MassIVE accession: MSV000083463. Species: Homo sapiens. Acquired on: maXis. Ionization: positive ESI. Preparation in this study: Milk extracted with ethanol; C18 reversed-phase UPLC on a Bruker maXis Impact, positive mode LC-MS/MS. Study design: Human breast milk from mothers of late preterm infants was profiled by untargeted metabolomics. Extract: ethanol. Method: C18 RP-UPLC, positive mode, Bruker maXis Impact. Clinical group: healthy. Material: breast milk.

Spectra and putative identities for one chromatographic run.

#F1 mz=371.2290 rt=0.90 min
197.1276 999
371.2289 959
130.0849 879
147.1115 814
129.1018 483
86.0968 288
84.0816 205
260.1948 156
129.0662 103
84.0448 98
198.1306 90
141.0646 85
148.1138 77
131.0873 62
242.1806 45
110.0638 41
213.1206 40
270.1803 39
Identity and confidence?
Assigned ions: 260.1948 C12H26N3O3+, 197.1276 C10H17N2O2+, 147.1115 C6H15N2O2+, 130.0849 C6H12NO2+, 86.0968 C5H12N+, 84.0448 C4H6NO+. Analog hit: PyroGlu-Pro-Lys | NCCCCC(NC(=O)C1CCCN1C(=O)C1CCC(=O)N1)C(=O)O | [M+H]+ | delta +16.0313 | +CH4. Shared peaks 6, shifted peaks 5. Ion C17H31N4O5+, neutral C17H30N4O5. The link is tentative.

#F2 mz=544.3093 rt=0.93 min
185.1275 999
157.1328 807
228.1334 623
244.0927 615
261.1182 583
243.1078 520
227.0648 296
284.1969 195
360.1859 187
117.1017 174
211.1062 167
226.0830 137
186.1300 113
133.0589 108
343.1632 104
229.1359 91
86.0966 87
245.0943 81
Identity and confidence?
Main product ions: 284.1969 C14H26N3O3+, 261.1182 C9H17N4O5+, 228.1334 C10H18N3O3+, 227.0648 C9H11N2O5+, 185.1275 C9H17N2O2+, 157.1328 C8H17N2O+. C23H42N7O8+; most likely C23H41N7O8 as [M+H]+. No structure assigned. Likely class: Carboxylic acids and derivatives.

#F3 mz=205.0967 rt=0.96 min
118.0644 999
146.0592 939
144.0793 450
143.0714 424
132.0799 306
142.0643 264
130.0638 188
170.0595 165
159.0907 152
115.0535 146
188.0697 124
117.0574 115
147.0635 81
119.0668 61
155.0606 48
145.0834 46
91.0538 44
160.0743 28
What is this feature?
Main product ions: 146.0592 C9H8NO+, 144.0793 C10H10N+, 132.0799 C9H10N+, 118.0644 C8H8N+. Level 2: Tryptophan | C11H12N2O2 | [M+H]+ | NC(Cc1c[nH]c2ccccc12)C(=O)O Isomers are not excluded. Compound class: Indoles and derivatives.

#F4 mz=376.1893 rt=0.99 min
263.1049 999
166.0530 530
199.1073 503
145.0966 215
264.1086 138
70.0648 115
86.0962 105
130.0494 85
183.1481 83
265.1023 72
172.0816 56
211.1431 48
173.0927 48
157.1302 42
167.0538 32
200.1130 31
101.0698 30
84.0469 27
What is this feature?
Fragment formulas: 263.1049 C10H19N2O4S+, 199.1073 C9H15N2O3+, 166.0530 C5H12NO3S+. C16H30N3O5S+; most likely C16H29N3O5S as [M+H]+. No structure assigned. Likely class: Polypeptides.
Possible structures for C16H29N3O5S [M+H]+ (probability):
  CCC(C)C(N)C(=O)N1CCCC1C(=O)NC(CCS(C)=O)C(=O)O (in silico) 0.14
  CC(C)CC(N)C(=O)N1CCCC1C(=O)NC(CCS(C)=O)C(=O)O (in silico) 0.06
  not listed 0.80

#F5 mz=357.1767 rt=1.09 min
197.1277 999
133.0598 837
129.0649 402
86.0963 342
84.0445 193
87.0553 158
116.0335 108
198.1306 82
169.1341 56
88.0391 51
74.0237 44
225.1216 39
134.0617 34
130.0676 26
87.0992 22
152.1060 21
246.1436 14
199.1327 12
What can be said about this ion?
Main product ions: 197.1277 C10H17N2O2+, 133.0598 C4H9N2O3+. C15H25N4O6+; most likely C15H24N4O6 as [M+H]+. No structure assigned.
Possible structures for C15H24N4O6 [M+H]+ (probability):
  CCC(C)C(NC(=O)C1CCC(=O)N1)C(=O)NC(CC(N)=O)C(=O)O (in silico) 0.16
  CC(C)CC(NC(=O)C1CCC(=O)N1)C(=O)NC(CC(N)=O)C(=O)O (in silico) 0.04
  not listed 0.80

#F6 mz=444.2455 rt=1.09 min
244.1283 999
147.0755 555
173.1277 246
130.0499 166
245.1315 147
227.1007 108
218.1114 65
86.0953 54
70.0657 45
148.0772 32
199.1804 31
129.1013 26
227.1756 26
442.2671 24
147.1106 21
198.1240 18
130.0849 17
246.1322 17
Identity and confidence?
Fragment formulas: 244.1283 C10H18N3O4+, 173.1277 C8H17N2O2+, 147.0755 C5H11N2O3+. C19H34N5O7+; most likely C19H33N5O7 as [M+H]+. No structure assigned.
Possible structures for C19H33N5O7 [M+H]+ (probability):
  CCC(C)C(NC(=O)C(N)CO)C(=O)N1CCCC1C(=O)NC(CCC(N)=O)C(=O)O (in silico) 0.13
  CC(C)CC(NC(=O)C(N)CO)C(=O)N1CCCC1C(=O)NC(CCC(N)=O)C(=O)O (in silico) 0.06
  not listed 0.81

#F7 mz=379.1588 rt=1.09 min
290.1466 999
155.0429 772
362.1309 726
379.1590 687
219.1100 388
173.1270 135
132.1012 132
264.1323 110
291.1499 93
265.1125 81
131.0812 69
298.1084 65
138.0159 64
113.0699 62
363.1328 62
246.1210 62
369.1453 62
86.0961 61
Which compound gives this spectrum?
Fragments: 362.1309 C15H21N3NaO6+, 290.1466 C13H21N3NaO3+, 219.1100 C10H16N2NaO2+, 173.1270 C8H17N2O2+, 155.0429 C4H8N2NaO3+, 132.1012 C6H14NO2+. C15H24N4NaO6+; most likely C15H24N4O6 as [M+Na]+. No structure assigned.

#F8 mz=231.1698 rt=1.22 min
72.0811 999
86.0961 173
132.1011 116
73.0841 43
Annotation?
Main product ions: 132.1011 C6H14NO2+, 86.0961 C5H12N+, 72.0811 C4H10N+. C11H23N2O3+; most likely C11H22N2O3 as [M+H]+. No structure assigned. Likely class: Carboxylic acids and derivatives.
Possible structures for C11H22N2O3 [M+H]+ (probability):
  Valylleucine, CC(C)CC(NC(=O)C(N)C(C)C)C(=O)O 0.08
  ValylIsoleucine, CCC(C)C(NC(=O)C(N)C(C)C)C(=O)O 0.05
  not listed 0.87

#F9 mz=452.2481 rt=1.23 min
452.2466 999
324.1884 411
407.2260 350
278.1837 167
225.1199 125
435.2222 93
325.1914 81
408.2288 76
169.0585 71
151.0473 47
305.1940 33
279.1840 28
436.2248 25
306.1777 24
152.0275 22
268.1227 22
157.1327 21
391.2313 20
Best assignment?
Assigned ions: 435.2222 C19H32N4NaO6+, 407.2260 C18H32N4NaO5+, 169.0585 C5H10N2NaO3+, 151.0473 C5H8N2NaO2+. C19H35N5NaO6+; most likely C19H35N5O6 as [M+Na]+. No structure assigned.

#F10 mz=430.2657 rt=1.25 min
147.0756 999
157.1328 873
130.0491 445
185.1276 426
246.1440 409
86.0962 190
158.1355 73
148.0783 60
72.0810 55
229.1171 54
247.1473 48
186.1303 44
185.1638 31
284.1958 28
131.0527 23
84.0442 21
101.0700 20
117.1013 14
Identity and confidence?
Fragment formulas: 185.1276 C9H17N2O2+, 157.1328 C8H17N2O+, 147.0756 C5H11N2O3+, 130.0491 C5H8NO3+. C19H36N5O6+; most likely C19H35N5O6 as [M+H]+. No structure assigned. Likely class: Polypeptides.
Possible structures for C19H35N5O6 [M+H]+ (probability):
  CCC(C)C(NC(=O)C(C)N)C(=O)NC(C(=O)NC(CCC(N)=O)C(=O)O)C(C)C (in silico) 0.06
  CC(C)CC(NC(=O)C(C)N)C(=O)NC(C(=O)NC(CCC(N)=O)C(=O)O)C(C)C (in silico) 0.04
  not listed 0.90

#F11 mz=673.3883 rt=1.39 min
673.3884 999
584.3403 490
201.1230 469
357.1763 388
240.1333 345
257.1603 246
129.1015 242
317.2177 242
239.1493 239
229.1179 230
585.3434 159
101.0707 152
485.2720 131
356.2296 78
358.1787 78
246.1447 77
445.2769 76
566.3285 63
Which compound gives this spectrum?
Fragments: 584.3403 C26H46N7O8+, 201.1230 C9H17N2O3+. C29H53N8O10+; most likely C29H52N8O10 as [M+H]+. No structure assigned. Likely class: Carboxylic acids and derivatives.

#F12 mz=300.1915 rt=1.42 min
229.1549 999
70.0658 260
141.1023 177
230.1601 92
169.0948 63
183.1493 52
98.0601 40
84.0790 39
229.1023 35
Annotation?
C14H26N3O4+; most likely C14H25N3O4 as [M+H]+. No structure assigned.
Possible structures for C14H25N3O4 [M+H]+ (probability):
  Ala-Pro-Ile, CCC(C)C(NC(=O)C1CCCN1C(=O)C(C)N)C(=O)O 0.48
  Ala-Pro-Leu, CC(C)CC(NC(=O)C1CCCN1C(=O)C(C)N)C(=O)O 0.12
  not listed 0.40

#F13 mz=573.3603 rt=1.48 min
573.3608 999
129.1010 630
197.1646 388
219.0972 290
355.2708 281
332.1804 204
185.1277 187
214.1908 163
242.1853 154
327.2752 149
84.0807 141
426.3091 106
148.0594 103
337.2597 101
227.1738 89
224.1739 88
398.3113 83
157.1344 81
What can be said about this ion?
Fragment formulas: 332.1804 C14H26N3O6+, 327.2752 C17H35N4O2+, 242.1853 C12H24N3O2+, 214.1908 C11H24N3O+, 197.1646 C11H21N2O+, 185.1277 C9H17N2O2+. C26H49N6O8+; most likely C26H48N6O8 as [M+H]+. No structure assigned.

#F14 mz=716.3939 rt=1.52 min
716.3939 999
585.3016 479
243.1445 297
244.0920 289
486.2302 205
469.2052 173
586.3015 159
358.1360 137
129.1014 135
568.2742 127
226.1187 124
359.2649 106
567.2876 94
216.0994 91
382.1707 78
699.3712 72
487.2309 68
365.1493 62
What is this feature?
Main product ions: 243.1445 C10H19N4O3+, 226.1187 C10H16N3O3+, 216.0994 C9H10N7+. C30H54N9O11+; most likely C30H53N9O11 as [M+H]+. No structure assigned.

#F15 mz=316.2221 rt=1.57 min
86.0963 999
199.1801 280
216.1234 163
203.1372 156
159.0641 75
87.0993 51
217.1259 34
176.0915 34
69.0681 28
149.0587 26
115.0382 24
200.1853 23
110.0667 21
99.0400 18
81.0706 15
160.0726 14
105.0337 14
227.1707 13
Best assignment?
Peaks explained: 216.1234 C10H18NO4+, 199.1801 C11H23N2O+, 86.0963 C5H12N+. C15H30N3O4+; most likely C15H29N3O4 as [M+H]+. No structure assigned. Likely class: Polypeptides.
Possible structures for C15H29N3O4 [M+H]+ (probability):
  Ile-Ile-Ala, CCC(C)C(N)C(=O)NC(C(=O)NC(C)C(=O)O)C(C)CC 0.08
  Leu-Leu-Ala, CC(C)CC(N)C(=O)NC(CC(C)C)C(=O)NC(C)C(=O)O 0.06
  Ile-Leu-Ala, CCC(C)C(N)C(=O)NC(CC(C)C)C(=O)NC(C)C(=O)O 0.06
  Leu-Ile-Ala, CCC(C)C(NC(=O)C(N)CC(C)C)C(=O)NC(C)C(=O)O 0.05
  not listed 0.75

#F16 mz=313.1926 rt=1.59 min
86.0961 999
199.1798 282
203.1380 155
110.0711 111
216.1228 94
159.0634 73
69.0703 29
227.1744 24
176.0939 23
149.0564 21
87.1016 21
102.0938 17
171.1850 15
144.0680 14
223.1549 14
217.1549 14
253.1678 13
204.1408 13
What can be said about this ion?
No annotation.

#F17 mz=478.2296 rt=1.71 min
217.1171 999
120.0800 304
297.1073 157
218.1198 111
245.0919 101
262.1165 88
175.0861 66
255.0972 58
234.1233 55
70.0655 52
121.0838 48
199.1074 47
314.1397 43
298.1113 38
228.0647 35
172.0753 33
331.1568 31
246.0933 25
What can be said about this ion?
Assigned ions: 297.1073 C13H17N2O6+, 245.0919 C13H13N2O3+, 217.1171 C9H17N2O4+, 120.0800 C8H10N+. C22H32N5O7+; most likely C22H31N5O7 as [M+H]+. No structure assigned. Likely class: Polypeptides.
Possible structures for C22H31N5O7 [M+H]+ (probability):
  CC(O)C(NC(=O)C1CCCN1C(=O)C(CC(N)=O)NC(=O)C(N)Cc1ccccc1)C(=O)O (in silico) 0.20
  not listed 0.80

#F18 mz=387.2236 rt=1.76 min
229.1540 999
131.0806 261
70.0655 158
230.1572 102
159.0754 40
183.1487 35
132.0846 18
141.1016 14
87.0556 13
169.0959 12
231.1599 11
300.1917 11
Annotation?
Fragment formulas: 229.1540 C11H21N2O3+, 131.0806 C5H11N2O2+. C17H31N4O6+; most likely C17H30N4O6 as [M+H]+. No structure assigned. Likely class: Polypeptides.
Possible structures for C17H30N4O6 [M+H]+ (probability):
  CC(C)CC(NC(=O)C1CCCN1C(=O)C(C)NC(=O)C(N)CO)C(=O)O (in silico) 0.05
  CCC(C)C(NC(=O)C1CCCN1C(=O)C(C)NC(=O)C(N)CO)C(=O)O (in silico) 0.05
  not listed 0.90

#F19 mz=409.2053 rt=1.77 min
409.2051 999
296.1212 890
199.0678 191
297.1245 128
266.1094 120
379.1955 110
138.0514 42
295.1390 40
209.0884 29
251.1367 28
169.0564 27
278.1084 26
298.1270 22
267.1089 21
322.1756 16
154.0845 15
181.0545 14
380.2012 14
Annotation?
Main product ions: 379.1955 C16H28N4NaO5+, 266.1094 C10H17N3NaO4+. C17H30N4NaO6+; most likely C17H30N4O6 as [M+Na]+. No structure assigned. Likely class: Polypeptides.
Possible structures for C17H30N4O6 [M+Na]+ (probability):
  CC(C)CC(NC(=O)C1CCCN1C(=O)C(C)NC(=O)C(N)CO)C(=O)O (in silico) 0.11
  CCC(C)C(NC(=O)C1CCCN1C(=O)C(C)NC(=O)C(N)CO)C(=O)O (in silico) 0.10
  not listed 0.79

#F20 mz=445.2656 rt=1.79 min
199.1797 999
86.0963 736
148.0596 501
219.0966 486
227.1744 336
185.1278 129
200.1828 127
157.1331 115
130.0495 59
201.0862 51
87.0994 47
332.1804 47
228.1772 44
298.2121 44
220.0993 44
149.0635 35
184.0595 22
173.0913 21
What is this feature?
Fragment formulas: 219.0966 C8H15N2O5+, 199.1797 C11H23N2O+, 148.0596 C5H10NO4+, 86.0963 C5H12N+. C20H37N4O7+; most likely C20H36N4O7 as [M+H]+. No structure assigned.

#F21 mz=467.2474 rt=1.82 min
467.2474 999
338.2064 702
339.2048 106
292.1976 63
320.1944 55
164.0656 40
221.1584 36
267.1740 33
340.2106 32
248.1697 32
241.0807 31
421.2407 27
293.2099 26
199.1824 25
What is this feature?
C20H36N4NaO7+; most likely C20H36N4O7 as [M+Na]+. No structure assigned. This ion alone may not settle the call.

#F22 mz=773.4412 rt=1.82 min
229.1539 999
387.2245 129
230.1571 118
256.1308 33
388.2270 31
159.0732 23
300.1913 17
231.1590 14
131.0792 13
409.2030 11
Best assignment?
Unassigned.

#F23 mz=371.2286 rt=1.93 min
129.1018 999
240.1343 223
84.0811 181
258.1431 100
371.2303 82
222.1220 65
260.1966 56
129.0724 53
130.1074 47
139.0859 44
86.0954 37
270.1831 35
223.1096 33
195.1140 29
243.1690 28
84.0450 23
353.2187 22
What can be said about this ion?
Assigned ions: 240.1343 C11H18N3O3+, 84.0811 C5H10N+. The ion is C17H31N4O5+.
Possible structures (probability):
  Glu-Lys-Leu, CC(C)CC(NC(=O)C(CCCCN)NC(=O)C(N)CCC(=O)O)C(=O)O as [M+H-H2O]+ 0.06
  CC(C)CC(NC(=O)C(CCCCN)NC(=O)C1CCC(=O)N1)C(=O)O as [M+H]+ (in silico) 0.04
  Glu-Lys-Ile, CCC(C)C(NC(=O)C(CCCCN)NC(=O)C(N)CCC(=O)O)C(=O)O as [M+H-H2O]+ 0.04
  not listed 0.86

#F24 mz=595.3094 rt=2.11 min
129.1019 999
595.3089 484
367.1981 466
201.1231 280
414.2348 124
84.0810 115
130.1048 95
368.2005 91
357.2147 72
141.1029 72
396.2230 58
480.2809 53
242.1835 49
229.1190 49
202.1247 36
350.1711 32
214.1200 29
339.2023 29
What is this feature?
Peaks explained: 480.2809 C23H38N5O6+, 229.1190 C11H13N6+, 201.1231 C9H17N2O3+, 84.0810 C5H10N+. C27H43N6O9+; most likely C27H42N6O9 as [M+H]+. No structure assigned. Likely class: Polypeptides.

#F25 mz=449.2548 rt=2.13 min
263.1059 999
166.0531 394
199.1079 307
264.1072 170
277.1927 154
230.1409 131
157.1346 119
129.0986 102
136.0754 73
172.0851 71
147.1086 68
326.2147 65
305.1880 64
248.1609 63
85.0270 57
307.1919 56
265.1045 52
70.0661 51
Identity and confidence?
Not annotated.

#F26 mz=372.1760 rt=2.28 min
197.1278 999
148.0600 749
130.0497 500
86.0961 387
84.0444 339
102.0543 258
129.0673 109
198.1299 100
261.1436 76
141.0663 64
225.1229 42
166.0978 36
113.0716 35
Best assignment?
C16H26N3O7+; most likely C16H25N3O7 as [M+H]+. No structure assigned. Likely class: Polypeptides.
Possible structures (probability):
  CC(C)CC(NC(=O)C1CCC(=O)N1)C(=O)NC(CCC(=O)O)C(=O)O as [M+H]+ (in silico) 0.15
  Glu-Leu-Glu, CC(C)CC(NC(=O)C(N)CCC(=O)O)C(=O)NC(CCC(=O)O)C(=O)O as [M+H-H2O]+ 0.10
  not listed 0.75

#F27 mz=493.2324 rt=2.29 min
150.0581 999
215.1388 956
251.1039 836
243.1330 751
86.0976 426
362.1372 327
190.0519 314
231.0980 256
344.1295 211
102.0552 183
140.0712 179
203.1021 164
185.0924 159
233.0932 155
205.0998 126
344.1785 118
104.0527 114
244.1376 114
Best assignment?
Fragment formulas: 251.1039 C9H19N2O4S+, 215.1388 C10H19N2O3+, 150.0581 C5H12NO2S+. C20H37N4O8S+; most likely C20H36N4O8S as [M+H]+. No structure assigned.
Possible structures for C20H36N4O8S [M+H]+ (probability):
  CCC(C)C(N)C(=O)NC(CCC(=O)O)C(=O)NC(C(=O)NC(CCSC)C(=O)O)C(C)O (in silico) 0.05
  CSCCC(NC(=O)C(NC(=O)C(CCC(=O)O)NC(=O)C(N)CC(C)C)C(C)O)C(=O)O (in silico) 0.05
  not listed 0.90

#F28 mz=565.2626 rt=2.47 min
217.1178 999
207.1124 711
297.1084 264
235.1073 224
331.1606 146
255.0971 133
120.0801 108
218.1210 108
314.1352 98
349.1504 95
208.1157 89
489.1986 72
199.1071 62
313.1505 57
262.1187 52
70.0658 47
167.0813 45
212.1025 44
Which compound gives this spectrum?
Peaks explained: 489.1986 C23H29N4O8+, 349.1504 C16H21N4O5+, 331.1606 C13H23N4O6+, 235.1073 C12H15N2O3+, 207.1124 C11H15N2O2+, 120.0801 C8H10N+. C25H37N6O9+; most likely C25H36N6O9 as [M+H]+. No structure assigned. Likely class: Polypeptides.
Possible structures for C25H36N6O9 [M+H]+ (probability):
  CC(O)C(NC(=O)C1CCCN1C(=O)C(CC(N)=O)NC(=O)C(Cc1ccccc1)NC(=O)C(N)CO)C(=O)O (in silico) 0.20
  not listed 0.80

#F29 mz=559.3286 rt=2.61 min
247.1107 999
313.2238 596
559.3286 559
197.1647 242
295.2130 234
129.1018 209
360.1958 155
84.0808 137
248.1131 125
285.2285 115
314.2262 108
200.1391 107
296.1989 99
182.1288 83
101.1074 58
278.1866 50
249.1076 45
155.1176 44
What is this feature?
Fragments: 295.2130 C15H27N4O2+, 285.2285 C14H29N4O2+, 197.1647 C11H21N2O+, 84.0808 C5H10N+. C25H47N6O6S+; most likely C25H46N6O6S as [M+H]+. No structure assigned. Likely class: Polypeptides.
Possible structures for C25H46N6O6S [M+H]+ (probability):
  CSCCC(NC(=O)C1CCCN1C(=O)C(CC(C)C)NC(=O)C(CCCCN)NC(=O)C(C)N)C(=O)O (in silico) 0.04
  CSCCC(NC(=O)C1CCCN1C(=O)C(CC(C)C)NC(=O)C(C)NC(=O)C(N)CCCCN)C(=O)O (in silico) 0.04
  CCC(C)C(NC(=O)C(C)NC(=O)C(N)CCCCN)C(=O)N1CCCC1C(=O)NC(CCSC)C(=O)O (in silico) 0.03
  not listed 0.89
